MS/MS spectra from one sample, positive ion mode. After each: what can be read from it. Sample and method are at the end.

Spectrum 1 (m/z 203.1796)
strong (>30%): 95.086 [C7H11+] 147.117 203.180 [C15H23+ precursor]
medium (5-30%): 81.070 [C6H9+] 93.070 [C7H9+] 105.070 [C8H9+ (loss of C7H14)] 107.086 [C8H11+ (loss of C7H12)] 109.101 [C8H13+ (loss of C7H10)] 119.086 [C9H11+ (loss of C6H12)] 121.101 123.117 [C9H15+ (loss of C6H8)] 133.101 161.132 175.148 [C13H19+ (loss of C2H4)]
weak (<5%): 67.055 [C5H7+] 83.086 [C6H11+] 91.054 [C7H7+] 104.877 145.102 177.942
Interpretation: Ion formula C15H23+; adduct and structure open. Observed at 8.7 min.

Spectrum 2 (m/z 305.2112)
strong (>30%): 81.070 [C6H9+] 95.086 [C7H11+] 107.049 [C7H7O+] 125.096 [C8H13O+] 147.081 [C10H11O+] 161.096 [C11H13O+] 177.127 [C12H17O+] 273.185 [C18H25O2+ (loss of CH4O)] 305.211 [C19H29O3+ precursor]
medium (5-30%): 55.018 [C3H3O+] 55.055 [C4H7+] 67.055 [C5H7+] 79.054 [C6H7+] 93.070 [C7H9+] 105.070 [C8H9+] 109.065 [C7H9O+] 121.065 [C8H9O+] 133.065 [C9H9O+] 133.101 143.085 [C11H11+] 245.191 [C17H25O+ (loss of C2H4O2)] 255.174 [C18H23O+ (loss of CH6O2)]
Interpretation: Ion formula C19H29O3+; adduct and structure open. Observed at 8.9 min.

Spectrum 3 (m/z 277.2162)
strong (>30%): 81.070 [C6H9+] 93.070 [C7H9+] 95.086 [C7H11+] 107.086 [C8H11+] 121.101 135.117 277.216 [C18H29O2+ precursor]
medium (5-30%): 55.055 [C4H7+] 67.055 [C5H7+] 69.070 [C5H9+] 71.086 [C5H11+] 79.054 [C6H7+] 83.086 [C6H11+] 91.054 [C7H7+] 105.070 [C8H9+] 109.101 [C8H13+] 119.086 [C9H11+] 133.101 147.117 149.133 [C11H17+] 161.133 179.143 [C12H19O+ (loss of C6H10O)]
Interpretation: Ion formula C18H29O2+; adduct and structure open. Observed at 7.8 min.

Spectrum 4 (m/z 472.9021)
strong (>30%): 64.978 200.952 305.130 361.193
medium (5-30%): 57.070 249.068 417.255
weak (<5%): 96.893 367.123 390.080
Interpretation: Unknown. Observed at 9.1 min.

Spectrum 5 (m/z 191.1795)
strong (>30%): 95.086 [C7H11+ (loss of C7H12)] 107.086 [C8H11+ (loss of C6H12)] 109.101 [C8H13+ (loss of C6H10)] 121.101 135.117 191.179 [C14H23+ precursor]
medium (5-30%): 55.055 [C4H7+] 69.070 [C5H9+] 81.070 [C6H9+] 83.086 [C6H11+] 93.070 [C7H9+ (loss of C7H14)] 97.101 [C7H13+ (loss of C7H10)] 123.117 [C9H15+ (loss of C5H8)] 149.133 [C11H17+ (loss of C3H6)]
weak (<5%): 67.055 [C5H7+] 79.055 [C6H7+] 111.117 [C8H15+ (loss of C6H8)] 145.102
Interpretation: Ion formula C14H23+; adduct and structure open. Observed at 8.8 min.

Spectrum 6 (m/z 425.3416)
strong (>30%): 81.070 [C6H9+] 95.086 [C7H11+] 107.086 [C8H11+] 425.340 [C29H45O2+ precursor]
medium (5-30%): 69.070 [C5H9+] 83.086 [C6H11+] 93.070 [C7H9+] 97.065 [C6H9O+] 109.101 [C8H13+] 119.086 [C9H11+] 121.101 123.117 [C9H15+] 133.101 135.117 137.132 [C10H17+] 147.117 149.133 [C11H17+] 161.096 [C11H13O+] 161.133 175.112 [C12H15O+] 175.148 [C13H19+] 189.164 [C14H21+]
Interpretation: Ion formula C29H45O2+; adduct and structure open. Likely class: Steroids and steroid derivatives. Observed at 8.7 min.

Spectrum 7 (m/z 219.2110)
strong (>30%): 81.070 [C6H9+] 93.070 [C7H9+] 95.086 [C7H11+] 107.085 [C8H11+] 109.101 [C8H13+] 121.101 123.117 [C9H15+ (loss of C7H12)] 135.117 149.133 [C11H17+ (loss of C5H10)] 163.148 [C12H19+ (loss of C4H8)] 219.211 [C16H27+ precursor]
medium (5-30%): 67.055 [C5H7+] 69.070 [C5H9+] 82.945 83.086 [C6H11+] 135.080 137.132 [C10H17+ (loss of C6H10)] 145.101 159.117 161.133 177.163 [C13H21+ (loss of C3H6)] 201.164
Interpretation: Ion formula C16H27+; adduct and structure open. Observed at 8.8 min.

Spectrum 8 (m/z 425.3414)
strong (>30%): 57.070 [C4H9+] 69.070 [C5H9+] 71.086 [C5H11+] 81.070 [C6H9+] 85.101 [C6H13+] 95.086 [C7H11+] 145.101 185.132 [C14H17+] 199.148 [C15H19+] 239.179 [C18H23+] 285.185 [C19H25O2+] 379.336 [C28H43+ (loss of CH2O2)] 425.342 [C29H45O2+ precursor]
medium (5-30%): 83.086 [C6H11+] 109.101 [C8H13+] 133.101 157.101 [C12H13+] 159.117 183.117 [C14H15+] 197.132 [C15H17+] 213.164 [C16H21+] 225.164 [C17H21+]
Interpretation: Ion formula C29H45O2+; adduct and structure open. Observed at 7.8 min.

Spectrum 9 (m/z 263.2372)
strong (>30%): 81.070 [C6H9+] 95.086 [C7H11+] 109.101 [C8H13+] 245.226 [C18H29+ (loss of H2O)] 263.237 [C18H31O+ precursor]
medium (5-30%): 57.070 [C4H9+] 67.055 [C5H7+] 69.070 [C5H9+] 83.086 [C6H11+] 93.070 [C7H9+] 105.070 [C8H9+] 107.086 [C8H11+] 119.086 [C9H11+] 121.101 123.117 [C9H15+] 133.101 135.117 147.117 149.132 [C11H17+] 161.132 163.148 [C12H19+] 175.148 [C13H19+ (loss of C5H12O)]
Interpretation: Ion formula C18H31O+; adduct and structure open. Likely class: Fatty Acyls. Observed at 8.3 min.

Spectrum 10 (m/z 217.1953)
strong (>30%): 95.086 [C7H11+] 109.101 [C8H13+] 147.117 161.133 217.195 [C16H25+ precursor]
medium (5-30%): 67.055 [C5H7+] 69.070 [C5H9+] 80.948 81.070 [C6H9+] 93.070 [C7H9+] 105.070 [C8H9+] 107.086 [C8H11+] 119.085 [C9H11+ (loss of C7H14)] 121.101 123.117 [C9H15+ (loss of C7H10)] 133.101 135.117 157.101 159.117 175.148 [C13H19+ (loss of C3H6)] 189.164 [C14H21+ (loss of C2H4)] 199.148
Interpretation: Ion formula C16H25+; adduct and structure open. Observed at 8.2 min.

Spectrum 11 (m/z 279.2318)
strong (>30%): 67.055 [C5H7+] 81.070 [C6H9+] 95.086 [C7H11+] 109.101 [C8H13+] 279.232 [C18H31O2+ precursor]
medium (5-30%): 55.055 [C4H7+] 69.070 [C5H9+] 79.054 [C6H7+] 83.086 [C6H11+] 93.070 [C7H9+] 107.086 [C8H11+] 121.101 123.117 [C9H15+] 135.117 137.132 [C10H17+] 149.133 [C11H17+] 151.148 [C11H19+] 159.117 161.133 173.132 243.211 [C18H27+ (loss of 2 H2O)] 261.221 [C18H29O+ (loss of H2O)]
Interpretation: Ion formula C18H31O2+; adduct and structure open. Likely class: Fatty Acyls. Observed at 7.8 min.

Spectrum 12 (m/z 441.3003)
strong (>30%): 193.050 [C10H9O4+] 249.112 [C14H17O4+] 317.175 [C19H25O4+]
medium (5-30%): 69.070 [C5H9+] 81.070 [C6H9+] 93.070 [C7H9+] 95.085 [C7H11+] 107.086 [C8H11+] 109.101 [C8H13+] 119.085 [C9H11+] 121.101 123.117 [C9H15+] 135.117 137.133 [C10H17+] 147.117 149.133 [C11H17+] 159.117 161.132 207.101 [C12H15O3+] 217.195 [C16H25+] 247.097 [C14H15O4+] 261.113 [C15H17O4+]
Interpretation: Ion formula C28H41O4+; adduct and structure open. Observed at 8.7 min.

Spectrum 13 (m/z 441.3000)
strong (>30%): 69.070 [C5H9+] 81.070 [C6H9+] 83.086 [C6H11+] 93.070 [C7H9+] 95.086 [C7H11+] 107.086 [C8H11+] 109.101 [C8H13+] 119.086 [C9H11+] 121.065 [C8H9O+] 121.101 123.117 [C9H15+] 133.101 135.117 147.117 149.132 [C11H17+] 193.050 [C10H9O4+] 233.190 [C16H25O+] 249.112 [C14H17O4+] 317.175 [C19H25O4+] 423.321
medium (5-30%): 57.070 [C4H9+] 159.117
Interpretation: Ion formula C28H41O4+; adduct and structure open. Observed at 8.3 min.
Ranked candidates for C28H40O4 [M+H]+: CC(=O)C1=C(O)C2(CC=C(C)C)CC(CC=C(C)C)C(C)(C)C(CC=C(C)C)(C1=O)C2=O (0.07) | CC(=O)C1=C(O)C(CC=C(C)C)(CC=C(C)C)C(=O)C(CC=C(C)C)(CC=C(C)C)C1=O (in silico) (0.04) | something else (0.89)

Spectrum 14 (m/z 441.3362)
strong (>30%): 69.070 [C5H9+] 81.070 [C6H9+] 83.086 [C6H11+] 93.070 [C7H9+] 95.086 [C7H11+] 107.086 [C8H11+] 109.101 [C8H13+] 119.085 [C9H11+] 121.101 123.117 [C9H15+] 133.101 135.117 145.101 147.117 149.132 [C11H17+] 159.117 161.133 175.148 [C13H19+] 189.164 [C14H21+] 413.305 [C27H41O3+ (loss of C2H4)] 441.338 [C29H45O3+ precursor]
medium (5-30%): 317.175
Interpretation: Ion formula C29H45O3+; adduct and structure open. Observed at 8.0 min.

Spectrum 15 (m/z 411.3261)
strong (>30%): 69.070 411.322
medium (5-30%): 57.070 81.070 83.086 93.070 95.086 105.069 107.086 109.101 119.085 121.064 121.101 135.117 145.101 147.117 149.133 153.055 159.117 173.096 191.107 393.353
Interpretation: Not annotated. Observed at 8.6 min.

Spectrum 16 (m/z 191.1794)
strong (>30%): 95.086 [C7H11+ (loss of C7H12)] 121.101 135.117 191.179 [C14H23+ precursor]
medium (5-30%): 69.070 [C5H9+] 81.070 [C6H9+] 83.086 [C6H11+] 93.070 [C7H9+ (loss of C7H14)] 97.101 [C7H13+ (loss of C7H10)] 107.086 [C8H11+ (loss of C6H12)] 109.101 [C8H13+ (loss of C6H10)] 149.133 [C11H17+ (loss of C3H6)]
weak (<5%): 55.055 [C4H7+] 57.070 [C4H9+] 67.055 [C5H7+] 79.054 [C6H7+] 123.117 [C9H15+ (loss of C5H8)]
Interpretation: Ion formula C14H23+; adduct and structure open. Observed at 8.2 min.

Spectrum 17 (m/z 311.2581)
strong (>30%): 67.055 [C5H7+] 69.070 [C5H9+] 71.086 [C5H11+] 81.070 [C6H9+] 83.086 [C6H11+] 93.070 [C7H9+] 95.086 [C7H11+] 99.080 [C6H11O+] 109.101 [C8H13+] 121.101 139.112 [C9H15O+] 147.117 261.221 [C18H29O+ (loss of CH6O2)] 279.232 [C18H31O2+ (loss of CH4O)]
medium (5-30%): 55.055 [C4H7+] 79.054 [C6H7+] 97.101 [C7H13+] 107.086 [C8H11+] 123.117 [C9H15+] 135.117 149.133 [C11H17+] 243.211 [C18H27+ (loss of CH8O3)]
Interpretation: Ion formula C19H35O3+; adduct and structure open. Likely class: Fatty Acyls. Observed at 7.8 min.

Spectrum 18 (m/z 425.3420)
strong (>30%): 95.086 [C7H11+] 107.086 [C8H11+] 109.101 [C8H13+] 121.101 133.101 135.117 147.117 149.132 [C11H17+] 191.179 [C14H23+] 203.180 [C15H23+] 217.195 [C16H25+] 425.336
medium (5-30%): 69.070 [C5H9+] 81.070 [C6H9+] 83.086 [C6H11+] 93.070 [C7H9+] 97.101 [C7H13+] 119.086 [C9H11+] 123.117 [C9H15+] 137.132 [C10H17+] 161.133 189.164 [C14H21+]
Interpretation: Ion formula C29H45O2+; adduct and structure open. Observed at 8.3 min.

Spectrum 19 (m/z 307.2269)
strong (>30%): 81.070 [C6H9+] 95.049 [C6H7O+] 149.096 [C10H13O+] 151.112 [C10H15O+] 163.112 [C11H15O+] 275.201 [C18H27O2+ (loss of CH4O)] 307.227 [C19H31O3+ precursor]
medium (5-30%): 55.055 [C4H7+] 57.070 67.055 [C5H7+] 83.086 [C6H11+] 93.070 [C7H9+] 95.085 [C7H11+] 105.070 [C8H9+] 107.086 [C8H11+] 109.101 [C8H13+] 121.101 127.112 145.101 177.127 [C12H17O+] 179.143 [C12H19O+] 191.107
Interpretation: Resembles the [M+H-H2O]+ spectrum of FA 18:3;O2 (m/z 293.2111); the precursor differs by +CH2. Ion formula C19H31O3+. Probably one more CH2 (methylated form or homolog); the site is not known. The scaffold is a hypothesis. Observed at 8.3 min.

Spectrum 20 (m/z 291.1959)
strong (>30%): 125.097 [C8H13O+] 245.190 [C17H25O+ (loss of CH2O2)] 291.195 [C18H27O3+ precursor]
medium (5-30%): 55.018 [C3H3O+] 55.055 [C4H7+] 67.055 [C5H7+] 81.070 [C6H9+] 83.086 [C6H11+] 93.070 [C7H9+] 95.086 [C7H11+] 105.070 [C8H9+] 107.085 [C8H11+] 109.101 [C8H13+] 133.101 139.075 [C8H11O2+] 147.116 151.113 [C10H15O+] 161.060 [C10H9O2+] 165.091 [C10H13O2+] 175.112 [C12H15O+] 179.106 [C11H15O2+] 273.185 [C18H25O2+ (loss of H2O)]
Interpretation: Ion formula C18H27O3+; adduct and structure open. Observed at 8.9 min.

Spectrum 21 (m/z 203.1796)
strong (>30%): 147.117 203.180 [C15H23+ precursor]
medium (5-30%): 69.070 [C5H9+] 81.070 [C6H9+] 93.070 [C7H9+] 95.086 [C7H11+] 105.070 [C8H9+ (loss of C7H14)] 107.085 [C8H11+ (loss of C7H12)] 109.101 [C8H13+ (loss of C7H10)] 119.086 [C9H11+ (loss of C6H12)] 121.101 123.117 [C9H15+ (loss of C6H8)] 133.101 145.101 161.133 175.148 [C13H19+ (loss of C2H4)]
weak (<5%): 55.055 [C4H7+] 67.055 [C5H7+] 91.054 [C7H7+] 111.969 135.117 185.132
Interpretation: Ion formula C15H23+; adduct and structure open. Observed at 8.2 min.

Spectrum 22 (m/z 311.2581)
strong (>30%): 67.055 [C5H7+] 69.070 [C5H9+] 81.070 [C6H9+] 83.086 [C6H11+] 93.070 [C7H9+] 95.086 [C7H11+] 97.101 [C7H13+] 107.086 [C8H11+] 109.101 [C8H13+] 121.101 135.117 149.132 [C11H17+] 233.226 [C17H29+ (loss of C2H6O3)] 261.220 [C18H29O+ (loss of CH6O2)] 279.232 [C18H31O2+ (loss of CH4O)]
medium (5-30%): 55.055 [C4H7+] 57.070 [C4H9+] 79.054 [C6H7+] 123.117 [C9H15+] 163.148 [C12H19+] 167.143 [C11H19O+] 243.211 [C18H27+ (loss of CH8O3)]
Interpretation: Ion formula C19H35O3+; adduct and structure open. Observed at 8.2 min.

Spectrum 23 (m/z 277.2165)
strong (>30%): 277.216 [C18H29O2+ precursor]
medium (5-30%): 67.055 [C5H7+] 69.070 [C5H9+] 71.086 [C5H11+] 79.055 [C6H7+] 81.070 [C6H9+] 91.054 [C7H7+] 93.070 [C7H9+] 95.086 [C7H11+] 99.081 [C6H11O+] 105.070 [C8H9+] 107.086 [C8H11+] 109.101 [C8H13+] 119.086 [C9H11+] 121.101 133.101 135.117 147.117 149.133 [C11H17+] 161.133 165.128 [C11H17O+] 259.205 [C18H27O+ (loss of H2O)]
Interpretation: Ion formula C18H29O2+; adduct and structure open. Observed at 9.4 min.

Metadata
Source given for the study: environmental samples
Instrument: Q Exactive
Preparation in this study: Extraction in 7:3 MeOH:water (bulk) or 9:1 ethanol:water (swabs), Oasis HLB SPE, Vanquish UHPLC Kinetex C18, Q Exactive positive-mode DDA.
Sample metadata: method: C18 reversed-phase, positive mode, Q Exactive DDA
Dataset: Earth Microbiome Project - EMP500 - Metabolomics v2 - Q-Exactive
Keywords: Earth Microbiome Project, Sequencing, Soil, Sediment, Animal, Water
